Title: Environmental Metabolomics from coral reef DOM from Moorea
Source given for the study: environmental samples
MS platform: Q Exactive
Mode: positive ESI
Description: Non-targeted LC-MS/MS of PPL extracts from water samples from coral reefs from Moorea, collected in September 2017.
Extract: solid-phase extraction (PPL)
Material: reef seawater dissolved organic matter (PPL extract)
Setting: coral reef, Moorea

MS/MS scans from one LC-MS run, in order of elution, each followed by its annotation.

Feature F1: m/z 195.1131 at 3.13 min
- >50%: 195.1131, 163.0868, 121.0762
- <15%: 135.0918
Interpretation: Composition C10H15N2O2+; not identified further. Estimated probability 0.99.
Annotated peaks: 195.1131: C10H15N2O2+ (precursor) | 163.0868: C9H11N2O+ (loss of CH4O) | 135.0918: C8H11N2+ (loss of C2H4O2) | 121.0762: C7H9N2+ (loss of C3H6O2)

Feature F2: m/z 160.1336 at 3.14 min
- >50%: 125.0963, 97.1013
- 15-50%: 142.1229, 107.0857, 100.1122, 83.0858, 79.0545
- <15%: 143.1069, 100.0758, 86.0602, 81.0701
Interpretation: Composition C8H18NO2+; not identified further. Estimated probability 1.00.
Annotated peaks: 143.1069: C8H15O2+ (loss of NH3) | 142.1229: C8H16NO+ (loss of H2O) | 125.0963: C8H13O+ (loss of H2O + NH3) | 107.0857: C8H11+ (loss of 2 H2O + NH3) | 100.1122: C6H14N+ (loss of C2H4O2) | 100.0758: C5H10NO+ (loss of C3H8O) | 97.1013: C7H13+ (loss of CH5NO2) | 86.0602: C4H8NO+ (loss of C4H10O) | 83.0858: C6H11+ (loss of C2H7NO2) | 81.0701: C6H9+ (loss of C2H9NO2) | 79.0545: C6H7+ (loss of C2H11NO2)

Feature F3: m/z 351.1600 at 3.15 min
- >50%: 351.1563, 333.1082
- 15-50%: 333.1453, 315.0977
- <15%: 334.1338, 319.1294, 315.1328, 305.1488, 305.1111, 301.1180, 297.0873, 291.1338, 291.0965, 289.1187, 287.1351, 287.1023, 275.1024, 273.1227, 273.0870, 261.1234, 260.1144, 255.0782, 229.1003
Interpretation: No confident match or formula.

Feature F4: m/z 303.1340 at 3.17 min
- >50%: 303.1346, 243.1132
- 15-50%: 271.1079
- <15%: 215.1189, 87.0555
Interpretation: Composition C16H19N2O4+; not identified further. Estimated probability 0.99.
Annotated peaks: 303.1346: C16H19N2O4+ (precursor) | 271.1079: C15H15N2O3+ (loss of CH4O) | 243.1132: C14H15N2O2+ (loss of C2H4O2) | 215.1189: C13H15N2O+ (loss of C3H4O3) | 87.0555: C3H7N2O+

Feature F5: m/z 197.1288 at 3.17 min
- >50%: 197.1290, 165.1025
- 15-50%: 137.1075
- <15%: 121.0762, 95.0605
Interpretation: Composition C10H17N2O2+; not identified further. Estimated probability 1.00.
Annotated peaks: 197.1290: C10H17N2O2+ (precursor) | 165.1025: C9H13N2O+ (loss of CH4O) | 137.1075: C8H13N2+ (loss of C2H4O2) | 121.0762: C7H9N2+ (loss of C3H8O2) | 95.0605: C5H7N2+

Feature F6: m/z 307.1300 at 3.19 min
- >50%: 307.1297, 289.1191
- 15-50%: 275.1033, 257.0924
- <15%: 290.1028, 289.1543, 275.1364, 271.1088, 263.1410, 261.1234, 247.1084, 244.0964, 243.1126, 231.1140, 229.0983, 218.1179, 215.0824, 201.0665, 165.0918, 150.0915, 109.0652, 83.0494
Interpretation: Composition C15H19N2O5+; not identified further. Estimated probability 1.00.
Annotated peaks: 307.1297: C15H19N2O5+ (precursor) | 290.1028: C15H16NO5+ (loss of NH3) | 289.1191: C15H17N2O4+ (loss of H2O) | 275.1033: C14H15N2O4+ (loss of CH4O) | 271.1088: C15H15N2O3+ (loss of 2 H2O) | 261.1234: C14H17N2O3+ (loss of CH2O2) | 257.0924: C14H13N2O3+ (loss of CH6O2) | 247.1084: C13H15N2O3+ (loss of C2H4O2) | 244.0964: C14H14NO3+ (loss of CH5NO2) | 243.1126: C14H15N2O2+ (loss of CH2O2 + H2O) | 231.1140: C13H15N2O2+ (loss of C2H4O3) | 229.0983: C13H13N2O2+ (loss of C2H6O3) | 218.1179: C13H16NO2+ (loss of C2H3NO3) | 215.0824: C12H11N2O2+ (loss of C3H8O3) | 201.0665: C11H9N2O2+ | 165.0918: C10H13O2+ | 150.0915: C9H12NO+ | 109.0652: C7H9O+ | 83.0494: C5H7O+

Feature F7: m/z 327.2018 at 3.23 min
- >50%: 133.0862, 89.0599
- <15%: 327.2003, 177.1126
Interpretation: heptaethylene glycol, OCCOCCOCCOCCOCCOCCOCCO; C14H30O8, [M+H]+. No standard was run. Likely class: Organooxygen compounds. Estimated probability 0.98.
Candidates for C14H30O8 [M+H]+, with the chance of each: heptaethylene glycol, OCCOCCOCCOCCOCCOCCOCCO, p=98% | something else, p=2%
Annotated peaks: 327.2003: C14H31O8+ (precursor) | 177.1126: C8H17O4+ (*CCOCCOCCOCCO) | 133.0862: C6H13O3+ (*CCOCCOCCO) | 89.0599: C4H9O2+ (*CCOCCO)

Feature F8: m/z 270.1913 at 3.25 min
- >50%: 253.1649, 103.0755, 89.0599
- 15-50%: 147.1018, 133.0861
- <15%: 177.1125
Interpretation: 2,5,8,11,14-Pentaoxahexadecan-16-ol, COCCOCCOCCOCCOCCO; C11H24O6, [M+NH4]+. No standard was run. Likely class: Organooxygen compounds. Estimated probability 0.95.
Candidates for C11H24O6 [M+NH4]+, with the chance of each: 2,5,8,11,14-Pentaoxahexadecan-16-ol, COCCOCCOCCOCCOCCO, p=95% | something else, p=5%
Annotated peaks: 253.1649: C11H25O6+ (loss of NH3) | 177.1125: C8H17O4+ (loss of C3H11NO2) | 147.1018: C7H15O3+ (*CCOCCOCCOC) | 133.0861: C6H13O3+ | 103.0755: C5H11O2+ (*CCOCCOC) | 89.0599: C4H9O2+

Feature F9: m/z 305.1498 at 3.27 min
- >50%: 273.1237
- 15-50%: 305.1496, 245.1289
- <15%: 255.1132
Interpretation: Composition C16H21N2O4+; not identified further. Estimated probability 1.00.
Annotated peaks: 305.1496: C16H21N2O4+ (precursor) | 273.1237: C15H17N2O3+ (loss of CH4O) | 255.1132: C15H15N2O2+ (loss of CH6O2) | 245.1289: C14H17N2O2+ (loss of C2H4O2)

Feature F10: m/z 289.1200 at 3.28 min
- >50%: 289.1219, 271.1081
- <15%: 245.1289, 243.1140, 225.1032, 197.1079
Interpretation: Unassigned.

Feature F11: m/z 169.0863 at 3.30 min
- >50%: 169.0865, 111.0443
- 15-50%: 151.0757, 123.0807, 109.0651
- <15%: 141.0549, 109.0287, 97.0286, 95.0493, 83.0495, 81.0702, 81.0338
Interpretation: C9H13O3+; most likely C9H12O3 as [M+H]+. No structure assigned. Estimated probability 0.85.
Annotated peaks: 169.0865: C9H13O3+ (precursor) | 151.0757: C9H11O2+ (loss of H2O) | 141.0549: C7H9O3+ (loss of C2H4) | 123.0807: C8H11O+ (loss of CH2O2) | 111.0443: C6H7O2+ (loss of C3H6O) | 109.0651: C7H9O+ (loss of C2H4O2) | 109.0287: C6H5O2+ (loss of C3H8O) | 97.0286: C5H5O2+ (loss of C4H8O) | 95.0493: C6H7O+ (loss of C3H6O2) | 83.0495: C5H7O+ (loss of C4H6O2) | 81.0702: C6H9+ (loss of C3H4O3) | 81.0338: C5H5O+ (loss of C4H8O2)

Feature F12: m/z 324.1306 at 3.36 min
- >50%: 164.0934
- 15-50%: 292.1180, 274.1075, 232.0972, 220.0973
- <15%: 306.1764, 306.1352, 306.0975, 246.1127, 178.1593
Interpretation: Not annotated.

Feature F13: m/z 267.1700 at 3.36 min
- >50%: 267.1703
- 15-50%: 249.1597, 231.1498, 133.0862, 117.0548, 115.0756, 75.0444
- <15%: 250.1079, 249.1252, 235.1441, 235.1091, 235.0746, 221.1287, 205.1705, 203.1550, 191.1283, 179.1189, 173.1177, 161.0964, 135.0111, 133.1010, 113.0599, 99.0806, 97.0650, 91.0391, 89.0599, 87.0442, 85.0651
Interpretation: Composition C14H23N2O3+; not identified further. Estimated probability 1.00.
Annotated peaks: 267.1703: C14H23N2O3+ (precursor) | 249.1597: C14H21N2O2+ (loss of H2O) | 235.1441: C13H19N2O2+ (loss of CH4O) | 231.1498: C14H19N2O+ (loss of 2 H2O) | 221.1287: C12H17N2O2+ (loss of C2H6O) | 205.1705: C13H21N2+ (loss of CH2O3) | 203.1550: C13H19N2+ (loss of CH2O2 + H2O) | 179.1189: C10H15N2O+ (loss of C4H8O2) | 173.1177: C9H17O3+ (loss of C5H6N2) | 161.0964: C11H13O+ | 133.1010: C10H13+ | 117.0548: C5H9O3+ | 115.0756: C6H11O2+ | 113.0599: C6H9O2+ | 99.0806: C6H11O+ | 97.0650: C6H9O+ | 91.0391: C3H7O3+ | 87.0442: C4H7O2+ | 85.0651: C5H9O+ | 75.0444: C3H7O2+

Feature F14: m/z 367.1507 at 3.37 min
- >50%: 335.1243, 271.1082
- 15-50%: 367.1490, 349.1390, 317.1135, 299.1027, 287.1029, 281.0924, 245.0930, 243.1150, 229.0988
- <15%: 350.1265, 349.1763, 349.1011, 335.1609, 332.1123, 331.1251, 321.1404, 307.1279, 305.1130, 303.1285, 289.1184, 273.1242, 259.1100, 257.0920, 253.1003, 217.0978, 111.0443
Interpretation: C17H23N2O7+; most likely C17H22N2O7 as [M+H]+. No structure assigned. Estimated probability 0.96.
Annotated peaks: 367.1490: C17H23N2O7+ (precursor) | 335.1243: C16H19N2O6+ (loss of CH4O) | 317.1135: C16H17N2O5+ (loss of CH6O2) | 305.1130: C15H17N2O5+ (loss of C2H6O2) | 299.1027: C16H15N2O4+ (loss of CH8O3) | 289.1184: C15H17N2O4+ (loss of C2H6O3) | 287.1029: C15H15N2O4+ (loss of C2H8O3) | 281.0924: C16H13N2O3+ (loss of CH10O4) | 273.1242: C15H17N2O3+ (loss of C2H6O4) | 271.1082: C15H15N2O3+ (loss of C2H8O4) | 257.0920: C14H13N2O3+ | 245.0930: C13H13N2O3+ | 217.0978: C12H13N2O2+ | 111.0443: C6H7O2+

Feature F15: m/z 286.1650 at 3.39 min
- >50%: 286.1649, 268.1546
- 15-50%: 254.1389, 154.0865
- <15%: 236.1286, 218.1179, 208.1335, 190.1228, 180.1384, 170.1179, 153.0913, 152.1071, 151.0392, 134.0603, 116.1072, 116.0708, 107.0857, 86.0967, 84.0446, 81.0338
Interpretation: Composition C14H24NO5+; not identified further. Estimated probability 1.00.
Annotated peaks: 286.1649: C14H24NO5+ (precursor) | 268.1546: C14H22NO4+ (loss of H2O) | 254.1389: C13H20NO4+ (loss of CH4O) | 236.1286: C13H18NO3+ (loss of CH6O2) | 218.1179: C13H16NO2+ (loss of CH8O3) | 208.1335: C12H18NO2+ (loss of C2H6O3) | 190.1228: C12H16NO+ (loss of C2H8O4) | 180.1384: C11H18NO+ | 170.1179: C9H16NO2+ | 154.0865: C8H12NO2+ | 153.0913: C9H13O2+ | 152.1071: C9H14NO+ | 151.0392: C8H7O3+ | 134.0603: C8H8NO+ | 116.1072: C6H14NO+ | 116.0708: C5H10NO2+ | 107.0857: C8H11+ | 86.0967: C5H12N+ | 84.0446: C4H6NO+ | 81.0338: C5H5O+

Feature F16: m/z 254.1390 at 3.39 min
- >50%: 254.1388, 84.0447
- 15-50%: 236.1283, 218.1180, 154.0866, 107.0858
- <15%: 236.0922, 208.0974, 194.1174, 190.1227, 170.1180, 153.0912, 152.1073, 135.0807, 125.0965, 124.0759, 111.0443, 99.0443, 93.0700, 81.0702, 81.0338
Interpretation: Composition C13H20NO4+; not identified further. Estimated probability 0.99. May be an in-source fragment of F15.
Annotated peaks: 254.1388: C13H20NO4+ (precursor) | 236.1283: C13H18NO3+ (loss of H2O) | 218.1180: C13H16NO2+ (loss of 2 H2O) | 208.0974: C11H14NO3+ (loss of C2H6O) | 194.1174: C11H16NO2+ (loss of C2H4O2) | 190.1227: C12H16NO+ (loss of CH2O2 + H2O) | 170.1180: C9H16NO2+ (loss of C4H4O2) | 154.0866: C8H12NO2+ | 153.0912: C9H13O2+ | 152.1073: C9H14NO+ | 135.0807: C9H11O+ | 125.0965: C8H13O+ | 124.0759: C7H10NO+ | 111.0443: C6H7O2+ | 107.0858: C8H11+ | 99.0443: C5H7O2+ | 93.0700: C7H9+ | 84.0447: C4H6NO+ | 81.0702: C6H9+ | 81.0338: C5H5O+

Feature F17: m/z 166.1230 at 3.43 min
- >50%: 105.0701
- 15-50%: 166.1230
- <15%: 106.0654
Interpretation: Composition C10H16NO+; not identified further. Likely class: Benzene and substituted derivatives. Estimated probability 0.99.
Annotated peaks: 166.1230: C10H16NO+ (precursor) | 106.0654: C7H8N+ (loss of C3H8O) | 105.0701: C8H9+ (loss of C2H7NO)

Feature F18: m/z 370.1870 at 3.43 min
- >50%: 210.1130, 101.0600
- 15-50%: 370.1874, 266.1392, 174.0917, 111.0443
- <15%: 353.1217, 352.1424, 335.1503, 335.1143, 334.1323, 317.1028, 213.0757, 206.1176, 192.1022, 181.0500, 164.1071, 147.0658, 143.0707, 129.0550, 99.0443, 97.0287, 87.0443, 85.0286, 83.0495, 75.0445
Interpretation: Tentative composition C18H28NO7+. Estimated probability 0.82.
Annotated peaks: 370.1874: C18H28NO7+ (precursor) | 335.1503: C18H23O6+ (loss of H2O + NH3) | 266.1392: C14H20NO4+ | 213.0757: C10H13O5+ | 210.1130: C11H16NO3+ | 206.1176: C12H16NO2+ | 192.1022: C11H14NO2+ | 181.0500: C9H9O4+ | 174.0917: C11H12NO+ | 164.1071: C10H14NO+ | 147.0658: C6H11O4+ | 143.0707: C7H11O3+ | 129.0550: C6H9O3+ | 111.0443: C6H7O2+ | 101.0600: C5H9O2+ | 99.0443: C5H7O2+ | 97.0287: C5H5O2+ | 87.0443: C4H7O2+ | 85.0286: C4H5O2+ | 83.0495: C5H7O+ | 75.0445: C3H7O2+

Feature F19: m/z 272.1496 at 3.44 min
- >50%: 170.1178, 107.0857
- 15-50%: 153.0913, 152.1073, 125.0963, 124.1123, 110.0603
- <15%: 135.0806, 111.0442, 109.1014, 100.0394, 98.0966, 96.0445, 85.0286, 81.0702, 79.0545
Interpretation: Composition C13H22NO5+; not identified further. Estimated probability 0.98.
Annotated peaks: 170.1178: C9H16NO2+ | 153.0913: C9H13O2+ | 152.1073: C9H14NO+ | 135.0806: C9H11O+ | 125.0963: C8H13O+ | 124.1123: C8H14N+ | 111.0442: C6H7O2+ | 110.0603: C6H8NO+ | 109.1014: C8H13+ | 107.0857: C8H11+ | 100.0394: C4H6NO2+ | 98.0966: C6H12N+ | 96.0445: C5H6NO+ | 85.0286: C4H5O2+ | 81.0702: C6H9+ | 79.0545: C6H7+

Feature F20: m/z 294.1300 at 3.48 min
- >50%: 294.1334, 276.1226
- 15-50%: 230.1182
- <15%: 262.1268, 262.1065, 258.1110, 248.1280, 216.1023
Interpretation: Unassigned.

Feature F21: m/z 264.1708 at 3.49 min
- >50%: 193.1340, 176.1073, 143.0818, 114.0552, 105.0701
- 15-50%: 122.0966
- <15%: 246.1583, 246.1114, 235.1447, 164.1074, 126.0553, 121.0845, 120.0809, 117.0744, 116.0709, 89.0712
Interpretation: No confident match or formula.

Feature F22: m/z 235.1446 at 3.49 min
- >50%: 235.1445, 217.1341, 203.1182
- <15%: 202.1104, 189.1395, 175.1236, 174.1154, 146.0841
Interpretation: C13H19N2O2+; most likely C13H18N2O2 as [M+H]+. No structure assigned. Estimated probability 0.72.
Annotated peaks: 235.1445: C13H19N2O2+ (precursor) | 217.1341: C13H17N2O+ (loss of H2O) | 203.1182: C12H15N2O+ (loss of CH4O) | 189.1395: C12H17N2+ (loss of CH2O2) | 175.1236: C11H15N2+ (loss of C2H4O2)
